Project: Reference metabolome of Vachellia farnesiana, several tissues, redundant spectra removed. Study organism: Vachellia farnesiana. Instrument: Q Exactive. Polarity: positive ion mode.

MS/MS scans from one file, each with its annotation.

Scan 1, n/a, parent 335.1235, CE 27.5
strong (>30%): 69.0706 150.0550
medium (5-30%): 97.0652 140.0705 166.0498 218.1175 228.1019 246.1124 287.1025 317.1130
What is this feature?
Ion formula C16H19N2O6+; adduct and structure open. (p = 0.95).
Peak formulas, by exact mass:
- m/z 317.1130 C16H17N2O5+ (H2O lost)
- m/z 287.1025 C15H15N2O4+ (CH4O2 lost)
- m/z 246.1124 C14H16NO3+ (C2H3NO3 lost)
- m/z 228.1019 C14H14NO2+
- m/z 218.1175 C13H16NO2+
- m/z 166.0498 C8H8NO3+
- m/z 150.0550 C8H8NO2+
- m/z 140.0705 C7H10NO2+
- m/z 97.0652 C6H9O+
- m/z 69.0706 C5H9+

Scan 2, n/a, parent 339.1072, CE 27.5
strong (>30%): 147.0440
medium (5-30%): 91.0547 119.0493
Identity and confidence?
C16H19O8+; most likely C16H18O8 as [M+H]+. No structure assigned. (p = 0.94).
Peak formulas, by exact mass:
- m/z 147.0440 C9H7O2+
- m/z 119.0493 C8H7O+
- m/z 91.0547 C7H7+
Chance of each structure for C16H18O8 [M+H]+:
- 4-P-Coumaroylquinic acid, O=C(C=Cc1ccc(O)cc1)OC1C(O)CC(O)(C(=O)O)CC1O 0.05
- O=C(C=Cc1ccc(O)cc1)OC1CC(O)(C(=O)O)CC(O)C1O 0.05
- none of these 0.90

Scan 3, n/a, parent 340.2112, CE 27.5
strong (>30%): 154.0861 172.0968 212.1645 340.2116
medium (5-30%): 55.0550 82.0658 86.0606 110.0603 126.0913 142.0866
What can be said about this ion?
C18H30NO5+; most likely C18H29NO5 as [M+H]+. No structure assigned. (p = 0.83).
Peak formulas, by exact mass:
- m/z 340.2116 C18H30NO5+ (precursor)
- m/z 212.1645 C12H22NO2+
- m/z 172.0968 C8H14NO3+
- m/z 154.0861 C8H12NO2+
- m/z 142.0866 C7H12NO2+
- m/z 126.0913 C7H12NO+
- m/z 110.0603 C6H8NO+
- m/z 86.0606 C4H8NO+
- m/z 82.0658 C5H8N+
- m/z 55.0550 C4H7+

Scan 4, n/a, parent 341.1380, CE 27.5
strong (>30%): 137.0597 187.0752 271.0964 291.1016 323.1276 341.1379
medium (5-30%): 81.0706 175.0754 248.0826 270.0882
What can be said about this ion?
Ion formula C20H21O5+; adduct and structure open. (p = 1.00).
Peak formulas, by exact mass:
- m/z 341.1379 C20H21O5+ (precursor)
- m/z 323.1276 C20H19O4+ (H2O lost)
- m/z 291.1016 C19H15O3+ (CH6O2 lost)
- m/z 271.0964 C16H15O4+ (C4H6O lost)
- m/z 270.0882 C16H14O4+•
- m/z 248.0826 C17H12O2+•
- m/z 187.0752 C12H11O2+
- m/z 175.0754 C11H11O2+
- m/z 137.0597 C8H9O2+
- m/z 81.0706 C6H9+

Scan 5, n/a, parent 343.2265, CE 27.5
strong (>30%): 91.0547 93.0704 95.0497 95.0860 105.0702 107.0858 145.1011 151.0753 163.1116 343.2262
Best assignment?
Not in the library, but it fragments like Tibolone (C#CC1(O)CCC2C3C(C)CC4=C(CCC(=O)C4)C3CCC21C) offset by +30.0106 = +CH2O. That gives C22H30O3 ([M+H]+). The formula is firmer than the structure.
Peak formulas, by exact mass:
- m/z 343.2262 C22H31O3+ (precursor)
- m/z 163.1116 C11H15O+
- m/z 151.0753 C9H11O2+
- m/z 145.1011 C11H13+
- m/z 107.0858 C8H11+
- m/z 105.0702 C8H9+
- m/z 95.0860 C7H11+
- m/z 95.0497 C6H7O+
- m/z 93.0704 C7H9+
- m/z 91.0547 C7H7+

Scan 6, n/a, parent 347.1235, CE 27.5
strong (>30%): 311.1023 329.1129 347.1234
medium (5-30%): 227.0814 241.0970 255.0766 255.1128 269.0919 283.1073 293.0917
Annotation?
C17H19N2O6+; most likely C17H18N2O6 as [M+H]+. No structure assigned. (p = 0.87).
Peak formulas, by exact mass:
- m/z 347.1234 C17H19N2O6+ (precursor)
- m/z 329.1129 C17H17N2O5+ (H2O lost)
- m/z 311.1023 C17H15N2O4+ (2 H2O lost)
- m/z 293.0917 C17H13N2O3+ (3 H2O lost)
- m/z 283.1073 C16H15N2O3+ (CH2O2 + H2O lost)
- m/z 269.0919 C15H13N2O3+ (C2H6O3 lost)
- m/z 255.1128 C15H15N2O2+ (C2H4O4 lost)
- m/z 255.0766 C14H11N2O3+ (C3H8O3 lost)
- m/z 241.0970 C14H13N2O2+
- m/z 227.0814 C13H11N2O2+
Chance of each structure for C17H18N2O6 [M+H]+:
- O=Cc1cc(CCC(=O)O)c(Cc2[nH]c(C=O)cc2CCC(=O)O)[nH]1 0.20
- none of these 0.80

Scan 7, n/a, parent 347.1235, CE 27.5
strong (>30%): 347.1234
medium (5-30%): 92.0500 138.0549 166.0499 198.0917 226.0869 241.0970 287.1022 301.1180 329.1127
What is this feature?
C17H19N2O6+; most likely C17H18N2O6 as [M+H]+. No structure assigned. (p = 0.80).
Peak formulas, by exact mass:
- m/z 347.1234 C17H19N2O6+ (precursor)
- m/z 329.1127 C17H17N2O5+ (H2O lost)
- m/z 301.1180 C16H17N2O4+ (CH2O2 lost)
- m/z 287.1022 C15H15N2O4+ (C2H4O2 lost)
- m/z 241.0970 C14H13N2O2+
- m/z 226.0869 C14H12NO2+
- m/z 198.0917 C13H12NO+
- m/z 166.0499 C8H8NO3+
- m/z 138.0549 C7H8NO2+
- m/z 92.0500 C6H6N+

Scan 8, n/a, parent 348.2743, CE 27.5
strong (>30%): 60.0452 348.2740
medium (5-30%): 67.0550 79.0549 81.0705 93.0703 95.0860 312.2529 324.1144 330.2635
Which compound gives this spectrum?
C18H38NO5+; most likely C18H37NO5 as [M+H]+. No structure assigned. (p = 0.98).
Peak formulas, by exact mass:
- m/z 348.2740 C18H38NO5+ (precursor)
- m/z 330.2635 C18H36NO4+ (H2O lost)
- m/z 312.2529 C18H34NO3+ (2 H2O lost)
- m/z 95.0860 C7H11+
- m/z 93.0703 C7H9+
- m/z 81.0705 C6H9+
- m/z 79.0549 C6H7+
- m/z 67.0550 C5H7+
- m/z 60.0452 C2H6NO+

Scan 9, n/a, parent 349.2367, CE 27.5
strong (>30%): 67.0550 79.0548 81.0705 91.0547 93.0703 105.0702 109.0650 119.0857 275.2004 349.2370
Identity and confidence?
Ion formula C21H33O4+; adduct and structure open. (p = 1.00).
Peak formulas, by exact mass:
- m/z 349.2370 C21H33O4+ (precursor)
- m/z 275.2004 C18H27O2+ (C3H6O2 lost)
- m/z 119.0857 C9H11+
- m/z 109.0650 C7H9O+
- m/z 105.0702 C8H9+
- m/z 93.0703 C7H9+
- m/z 91.0547 C7H7+
- m/z 81.0705 C6H9+
- m/z 79.0548 C6H7+
- m/z 67.0550 C5H7+

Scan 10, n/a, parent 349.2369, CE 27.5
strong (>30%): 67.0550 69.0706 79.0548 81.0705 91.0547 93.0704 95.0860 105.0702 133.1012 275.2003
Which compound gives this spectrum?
Ion formula C21H33O4+; adduct and structure open. (p = 1.00).
Peak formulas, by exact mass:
- m/z 275.2003 C18H27O2+ (C3H6O2 lost)
- m/z 133.1012 C10H13+
- m/z 105.0702 C8H9+
- m/z 95.0860 C7H11+
- m/z 93.0704 C7H9+
- m/z 91.0547 C7H7+
- m/z 81.0705 C6H9+
- m/z 79.0548 C6H7+
- m/z 69.0706 C5H9+
- m/z 67.0550 C5H7+
Chance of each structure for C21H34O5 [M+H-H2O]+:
- CCC=CCC1C(=O)C=CC1CCCCCCCC(=O)OCC(O)CO 0.38
- none of these 0.62

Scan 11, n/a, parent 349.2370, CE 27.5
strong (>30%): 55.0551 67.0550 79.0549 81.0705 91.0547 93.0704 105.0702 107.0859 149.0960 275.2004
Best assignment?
Ion formula C21H33O4+; adduct and structure open. (p = 1.00).
Peak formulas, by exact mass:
- m/z 275.2004 C18H27O2+ (C3H6O2 lost)
- m/z 149.0960 C10H13O+
- m/z 107.0859 C8H11+
- m/z 105.0702 C8H9+
- m/z 93.0704 C7H9+
- m/z 91.0547 C7H7+
- m/z 81.0705 C6H9+
- m/z 79.0549 C6H7+
- m/z 67.0550 C5H7+
- m/z 55.0551 C4H7+
Chance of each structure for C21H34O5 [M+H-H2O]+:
- CCC=CCC1C(=O)C=CC1CCCCCCCC(=O)OCC(O)CO 0.38
- none of these 0.62

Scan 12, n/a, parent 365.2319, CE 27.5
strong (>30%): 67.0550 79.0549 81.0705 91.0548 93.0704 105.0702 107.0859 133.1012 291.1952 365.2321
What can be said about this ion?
Ion formula C21H33O5+; adduct and structure open. (p = 1.00).
Peak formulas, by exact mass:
- m/z 365.2321 C21H33O5+ (precursor)
- m/z 291.1952 C18H27O3+ (C3H6O2 lost)
- m/z 133.1012 C10H13+
- m/z 107.0859 C8H11+
- m/z 105.0702 C8H9+
- m/z 93.0704 C7H9+
- m/z 91.0548 C7H7+
- m/z 81.0705 C6H9+
- m/z 79.0549 C6H7+
- m/z 67.0550 C5H7+
